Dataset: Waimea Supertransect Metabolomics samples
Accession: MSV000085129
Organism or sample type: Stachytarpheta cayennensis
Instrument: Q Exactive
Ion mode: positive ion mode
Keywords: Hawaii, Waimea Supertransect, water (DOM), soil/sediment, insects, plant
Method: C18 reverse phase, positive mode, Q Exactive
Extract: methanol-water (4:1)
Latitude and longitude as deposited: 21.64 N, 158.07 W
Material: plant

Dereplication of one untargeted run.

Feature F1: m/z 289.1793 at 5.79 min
- (289.1785 100) (C18H25O3+ (precursor))
- (129.0700 93) (C10H9+)
- (173.0960 74) (C12H13O+)
- (90.9771 71)
- (155.0854 70) (C12H11+)
- (145.1011 61) (C11H13+)
- (105.0702 42) (C8H9+)
- (131.0858 40) (C10H11+)
- (117.0700 37) (C9H9+)
- (99.0808 35) (C6H11O+)
Interpretation: Composition C18H25O3+; not identified further. (p = 1.00)

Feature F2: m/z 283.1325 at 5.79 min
- (147.0440 100) (C9H7O2+)
- (91.0547 40) (C7H7+)
- (167.0853 36) (C13H11+)
- (165.0697 28) (C13H9+)
- (181.1010 22) (C14H13+)
- (93.0703 21) (C7H9+)
- (129.0701 19) (C10H9+)
- (283.1329 16) (C18H19O3+ (precursor))
- (209.1325 16) (C16H17+)
- (195.0805 15) (C14H11O+)
Interpretation: Composition C18H19O3+; not identified further. (p = 0.99)

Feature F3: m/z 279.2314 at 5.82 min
- (81.0704 100) (C6H9+)
- (95.0859 99) (C7H11+)
- (109.1014 39) (C8H13+)
- (279.2316 23) (C18H31O2+ (precursor))
- (123.1169 21) (C9H15+)
- (93.0702 20) (C7H9+)
- (121.1013 17) (C9H13+)
- (173.1323 15)
- (79.0547 14) (C6H7+)
- (107.0859 14) (C8H11+)
Interpretation: Lipid FA 18:3 (C18H30O2, [M+H]+), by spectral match. The chain is known only by its carbons and double bonds. Class: fatty acid.

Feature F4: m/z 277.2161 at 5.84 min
- (277.2157 100) (C18H29O2+ (precursor))
- (93.0703 95) (C7H9+)
- (105.0702 57) (C8H9+)
- (119.0856 54) (C9H11+)
- (121.1013 54) (C9H13+)
- (107.0858 53) (C8H11+)
- (133.1012 53) (C10H13+)
- (147.1168 52) (C11H15+)
- (79.0547 48) (C6H7+)
- (81.0704 46) (C6H9+)
Interpretation: Composition C18H29O2+; not identified further. (p = 1.00)

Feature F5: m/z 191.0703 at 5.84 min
- (159.0439 100) (C10H7O2+)
- (191.0701 77) (C11H11O3+ (precursor))
- (131.0491 24) (C9H7O+)
- (119.0857 8) (C9H11+)
- (103.0545 6) (C8H7+)
- (91.0547 4) (C7H7+)
- (149.0598 4) (C9H9O2+)
- (79.0549 4) (C6H7+)
- (95.0496 4) (C6H7O+)
- (135.0806 4) (C9H11O+)
Interpretation: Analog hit: Sinapyl alcohol | COc1cc(C=CCO)cc(OC)c1O | [M+H-H2O]+ | delta -2.0157 | -H2. (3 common, 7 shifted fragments) Ion formula C11H11O3+. The formula is firmer than the structure.

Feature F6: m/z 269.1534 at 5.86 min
- (167.0854 100) (C13H11+)
- (181.1010 68) (C14H13+)
- (209.1323 68) (C16H17+)
- (269.1533 55) (C18H21O2+ (precursor))
- (91.0547 36) (C7H7+)
- (129.0699 30) (C10H9+)
- (141.0697 30) (C11H9+)
- (117.0700 24) (C9H9+)
- (165.0697 24) (C13H9+)
- (179.0854 23) (C14H11+)
Interpretation: Composition C18H21O2+; not identified further. (p = 1.00)

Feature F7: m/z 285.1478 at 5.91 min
- (147.0439 100) (C9H7O2+)
- (91.0546 45) (C7H7+)
- (157.0647 36) (C11H9O+)
- (169.0646 35) (C12H9O+)
- (141.0697 34) (C11H9+)
- (285.1481 32) (C18H21O3+ (precursor))
- (129.0699 29) (C10H9+)
- (155.0853 26) (C12H11+)
- (128.0621 26) (C10H8+•)
- (145.0647 24) (C10H9O+)
Interpretation: Composition C18H21O3+; not identified further. (p = 0.93)

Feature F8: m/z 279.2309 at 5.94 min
- (81.0704 100) (C6H9+)
- (95.0859 97) (C7H11+)
- (109.1014 51) (C8H13+)
- (279.2320 35) (C18H31O2+ (precursor))
- (121.1011 27) (C9H13+)
- (93.0702 25) (C7H9+)
- (107.0859 25) (C8H11+)
- (149.0235 22)
- (123.1170 21) (C9H15+)
- (79.0547 20) (C6H7+)
Interpretation: Composition C18H31O2+; not identified further. Likely class: Fatty Acyls. (p = 1.00)

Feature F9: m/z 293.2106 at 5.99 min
- (149.0596 100) (C9H9O2+)
- (275.2001 66) (C18H27O2+)
- (215.1792 60) (C16H23+)
- (145.1010 44) (C11H13+)
- (151.0752 43) (C9H11O2+)
- (93.0703 30) (C7H9+)
- (81.0704 30) (C6H9+)
- (131.0855 29) (C10H11+)
- (95.0860 29) (C7H11+)
- (177.0908 28) (C11H13O2+)
Interpretation: Composition C18H29O3+; not identified further. (p = 1.00)

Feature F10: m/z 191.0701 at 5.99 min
- (159.0440 100) (C10H7O2+)
- (191.0701 71) (C11H11O3+ (precursor))
- (131.0491 22) (C9H7O+)
- (119.0856 6) (C9H11+)
- (103.0546 6) (C8H7+)
- (135.0803 5) (C9H11O+)
- (95.0496 5) (C6H7O+)
- (131.0856 4)
- (79.0549 4) (C6H7+)
- (91.0546 4) (C7H7+)
Interpretation: Level 3: related to the [M+H-H2O]+ ion of Sinapyl alcohol, COc1cc(C=CCO)cc(OC)c1O, with -H2 (-2.0157 Da). 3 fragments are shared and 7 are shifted. Ion formula C11H11O3+. The formula is firmer than the structure.

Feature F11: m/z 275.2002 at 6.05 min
- (275.2000 100) (C18H27O2+ (precursor))
- (177.1274 83) (C12H17O+)
- (215.1792 49) (C16H23+)
- (159.1169 43) (C12H15+)
- (91.0546 42) (C7H7+)
- (257.1897 40) (C18H25O+)
- (131.0856 36) (C10H11+)
- (145.1012 34) (C11H13+)
- (135.0804 34) (C9H11O+)
- (117.0701 29) (C9H9+)
Interpretation: Composition C18H27O2+; not identified further. (p = 1.00)

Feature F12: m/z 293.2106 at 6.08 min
- (97.0652 100) (C6H9O+)
- (177.1273 78) (C12H17O+)
- (275.2002 77) (C18H27O2+)
- (247.2052 68) (C17H27O+)
- (293.2109 66) (C18H29O3+ (precursor))
- (81.0704 65) (C6H9+)
- (93.0704 55) (C7H9+)
- (149.0961 52) (C10H13O+)
- (131.0856 45) (C10H11+)
- (79.0548 44) (C6H7+)
Interpretation: Ion C18H29O3+, likely [M+H]+ of C18H28O3; structure open. (p = 0.82)

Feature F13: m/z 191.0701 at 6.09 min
- (159.0440 100) (C10H7O2+)
- (191.0701 76) (C11H11O3+ (precursor))
- (131.0492 18) (C9H7O+)
- (119.0857 7) (C9H11+)
- (103.0547 5) (C8H7+)
- (95.0496 4) (C6H7O+)
- (149.0597 4) (C9H9O2+)
- (91.0548 3) (C7H7+)
- (79.0547 3) (C6H7+)
- (135.0805 3) (C9H11O+)
Interpretation: Level 3: related to the [M+H-H2O]+ ion of Sinapyl alcohol, COc1cc(C=CCO)cc(OC)c1O, with -H2 (-2.0157 Da). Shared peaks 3, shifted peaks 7. That gives C11H11O3+. The formula is firmer than the structure.

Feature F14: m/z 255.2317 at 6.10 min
- (81.0704 100) (C6H9+)
- (83.0860 96) (C6H11+)
- (135.1168 91) (C10H15+)
- (95.0860 87) (C7H11+)
- (219.2102 85) (C16H27+)
- (121.1012 84) (C9H13+)
- (149.1325 80)
- (97.1015 75) (C7H13+)
- (107.0858 68) (C8H11+)
- (93.0703 57) (C7H9+)
Interpretation: Composition C16H31O2+; not identified further. Likely class: Fatty Acyls. (p = 1.00)

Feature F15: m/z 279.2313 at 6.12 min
- (81.0705 100) (C6H9+)
- (95.0859 89) (C7H11+)
- (109.1015 62) (C8H13+)
- (107.0858 40) (C8H11+)
- (93.0704 39) (C7H9+)
- (121.1014 38) (C9H13+)
- (279.2325 37) (C18H31O2+ (precursor))
- (135.1170 28) (C10H15+)
- (79.0547 24) (C6H7+)
- (149.0958 22) (C10H13O+)
Interpretation: Composition C18H31O2+; not identified further. Likely class: Fatty Acyls. (p = 1.00)

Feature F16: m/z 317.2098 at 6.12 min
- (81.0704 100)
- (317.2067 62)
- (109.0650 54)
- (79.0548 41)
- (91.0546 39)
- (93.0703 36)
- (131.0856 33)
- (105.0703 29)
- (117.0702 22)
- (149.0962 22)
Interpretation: Not annotated.

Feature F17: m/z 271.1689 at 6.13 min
- (271.1682 100) (C18H23O2+ (precursor))
- (169.1011 75) (C13H13+)
- (155.0853 63) (C12H11+)
- (211.1480 57) (C16H19+)
- (141.0697 41) (C11H9+)
- (95.0859 37) (C7H11+)
- (91.0547 33) (C7H7+)
- (129.0699 30) (C10H9+)
- (81.0703 28) (C6H9+)
- (109.1016 27) (C8H13+)
Interpretation: Composition C18H23O2+; not identified further. (p = 1.00)

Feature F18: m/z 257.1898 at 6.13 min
- (135.0805 100) (C9H11O+)
- (257.1900 20) (C18H25O+ (precursor))
- (107.0857 16) (C8H11+)
- (183.1162 9) (C14H15+)
- (109.0652 9) (C7H9O+)
- (201.1277 9) (C14H17O+)
- (157.1016 8) (C12H13+)
- (121.1012 7) (C9H13+)
- (119.0857 6) (C9H11+)
- (197.1327 6) (C15H17+)
Interpretation: Composition C18H25O+; not identified further. Likely class: Prenol lipids. (p = 1.00)

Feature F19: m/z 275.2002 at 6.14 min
- (139.1117 100) (C9H15O+)
- (137.0960 72) (C9H13O+)
- (275.2001 66) (C18H27O2+ (precursor))
- (109.0651 55) (C7H9O+)
- (93.0704 48) (C7H9+)
- (95.0860 46) (C7H11+)
- (107.0857 38) (C8H11+)
- (159.1166 38) (C12H15+)
- (217.1583 36) (C15H21O+)
- (145.1007 34) (C11H13+)
Interpretation: Composition C18H27O2+; not identified further. (p = 1.00)

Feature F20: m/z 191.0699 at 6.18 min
- (159.0439 100) (C10H7O2+)
- (191.0701 71) (C11H11O3+ (precursor))
- (131.0492 21) (C9H7O+)
- (119.0857 6) (C9H11+)
- (103.0546 6) (C8H7+)
- (95.0496 5) (C6H7O+)
- (135.0805 4) (C9H11O+)
- (91.0545 3) (C7H7+)
- (149.0598 3) (C9H9O2+)
- (79.0547 3) (C6H7+)
Interpretation: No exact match. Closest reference: Sinapyl alcohol, COc1cc(C=CCO)cc(OC)c1O ([M+H-H2O]+ 193.0859), shifted by -2.0157 (-H2). 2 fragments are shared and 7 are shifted. Ion formula C11H11O3+. The formula is firmer than the structure.

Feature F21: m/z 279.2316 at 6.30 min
- (95.0859 100) (C7H11+)
- (81.0704 94) (C6H9+)
- (109.1014 42) (C8H13+)
- (123.1170 25) (C9H15+)
- (279.2314 20) (C18H31O2+ (precursor))
- (93.0705 20) (C7H9+)
- (121.1010 18) (C9H13+)
- (173.1332 14)
- (135.1174 13) (C10H15+)
- (145.1015 12) (C11H13+)
Interpretation: C18H30O2, [M+H]+: FA 18:3 or an isomer (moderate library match). Compound class: fatty acid.

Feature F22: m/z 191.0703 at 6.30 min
- (159.0440 100) (C10H7O2+)
- (191.0702 74) (C11H11O3+ (precursor))
- (131.0491 23) (C9H7O+)
- (119.0857 8) (C9H11+)
- (103.0545 5) (C8H7+)
- (135.0805 4) (C9H11O+)
- (95.0496 4) (C6H7O+)
- (91.0547 4)
- (79.0548 3)
- (149.0595 3)
Interpretation: Composition C11H11O3+; not identified further. (p = 1.00)

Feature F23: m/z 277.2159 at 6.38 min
- (93.0703 100) (C7H9+)
- (135.1168 83) (C10H15+)
- (179.1428 81) (C12H19O+)
- (107.0858 69) (C8H11+)
- (81.0704 65) (C6H9+)
- (121.1013 62) (C9H13+)
- (79.0548 61) (C6H7+)
- (277.2156 60) (C18H29O2+ (precursor))
- (95.0859 45) (C7H11+)
- (91.0546 27) (C7H7+)
Interpretation: Composition C18H29O2+; not identified further. (p = 1.00)

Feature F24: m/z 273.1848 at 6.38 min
- (149.0596 100) (C9H9O2+)
- (273.1854 61) (C18H25O2+ (precursor))
- (213.1634 54) (C16H21+)
- (143.0854 39) (C11H11+)
- (157.1011 37) (C12H13+)
- (129.0700 35) (C10H9+)
- (135.0804 30) (C9H11O+)
- (121.0648 27) (C8H9O+)
- (91.0547 26) (C7H7+)
- (255.1747 26) (C18H23O+)
Interpretation: Composition C18H25O2+; not identified further. (p = 0.99)

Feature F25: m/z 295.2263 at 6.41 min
- (179.1429 100) (C12H19O+)
- (93.0703 35) (C7H9+)
- (135.1168 34) (C10H15+)
- (121.1013 28) (C9H13+)
- (81.0704 26) (C6H9+)
- (107.0858 25) (C8H11+)
- (277.2159 24) (C18H29O2+)
- (79.0548 23) (C6H7+)
- (95.0859 22) (C7H11+)
- (99.0808 17) (C6H11O+)
Interpretation: Ion C18H31O3+, likely [M+H]+ of C18H30O3; structure open. (p = 0.93)

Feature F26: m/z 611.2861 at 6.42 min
- (611.2858 100) (C35H39N4O6+ (precursor))
- (567.2966 28) (C34H39N4O4+)
- (538.2562 13) (C32H34N4O4+•)
- (465.2280 13)
- (421.2397 8)
- (565.2805 7) (C34H37N4O4+)
- (451.2133 6)
- (537.2494 5) (C32H33N4O4+)
- (494.2659 4)
- (531.1852 3)
Interpretation: Ion C35H39N4O6+, likely [M+H]+ of C35H38N4O6; structure open. Likely class: Tetrapyrroles and derivatives. (p = 0.96).
Candidates for C35H38N4O6 [M+H]+, with the chance of each: CCC1=C(C)C2=NC1=CC1=NC(=C(CC(=O)OC)C3=NC(=CC4=NC(=C2)C(CC)=C4C)C(C)C3CCC(=O)O)C(C(=O)O)=C1C (in silico) (6%) | CCC1c2cc3[nH]c4c(c3C)C(=O)C(C(=O)O)c4c3nc(cc4[nH]c(cc(n2)C1C)c(C(C)=O)c4C)C(C)C3CCC(=O)OC (6%) | other (88%)

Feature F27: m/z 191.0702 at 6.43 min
- (159.0440 100) (C10H7O2+)
- (191.0701 77) (C11H11O3+ (precursor))
- (131.0492 24) (C9H7O+)
- (119.0857 8) (C9H11+)
- (103.0546 6) (C8H7+)
- (149.0597 4) (C9H9O2+)
- (79.0547 4) (C6H7+)
- (95.0495 4) (C6H7O+)
- (135.0805 3) (C9H11O+)
- (91.0546 3) (C7H7+)
Interpretation: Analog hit: Sinapyl alcohol | COc1cc(C=CCO)cc(OC)c1O | [M+H-H2O]+ | delta -2.0157 | -H2. (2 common, 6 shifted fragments) That gives C11H11O3+. The link is tentative.

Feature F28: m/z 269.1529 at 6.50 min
- (269.1532 100) (C18H21O2+ (precursor))
- (167.0854 88) (C13H11+)
- (209.1322 82) (C16H17+)
- (181.1010 41) (C14H13+)
- (129.0699 32) (C10H9+)
- (171.0803 23) (C12H11O+)
- (251.1427 20) (C18H19O+)
- (213.0906 20) (C14H13O2+)
- (155.0853 19) (C12H11+)
- (143.0855 17) (C11H11+)
Interpretation: Composition C18H21O2+; not identified further. (p = 1.00)

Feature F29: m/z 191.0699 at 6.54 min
- (159.0439 100) (C10H7O2+)
- (191.0700 74) (C11H11O3+ (precursor))
- (131.0491 22) (C9H7O+)
- (119.0858 7) (C9H11+)
- (103.0545 5) (C8H7+)
- (95.0495 5) (C6H7O+)
- (79.0549 4) (C6H7+)
- (149.0592 4) (C9H9O2+)
- (91.0546 3) (C7H7+)
- (132.0567 3)
Interpretation: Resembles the [M+H-H2O]+ spectrum of Sinapyl alcohol (COc1cc(C=CCO)cc(OC)c1O, m/z 193.0859); the precursor differs by -H2. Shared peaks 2, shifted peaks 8. That gives C11H11O3+. The formula is firmer than the structure.

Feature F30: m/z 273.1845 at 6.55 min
- (273.1847 100) (C18H25O2+ (precursor))
- (213.1635 43) (C16H21+)
- (131.0856 19) (C10H11+)
- (255.1741 19) (C18H23O+)
- (237.1637 17) (C18H21+)
- (171.1168 17) (C13H15+)
- (145.1010 15) (C11H13+)
- (157.1011 13) (C12H13+)
- (143.0853 11) (C11H11+)
- (211.1476 10) (C16H19+)
Interpretation: Composition C18H25O2+; not identified further. (p = 1.00)
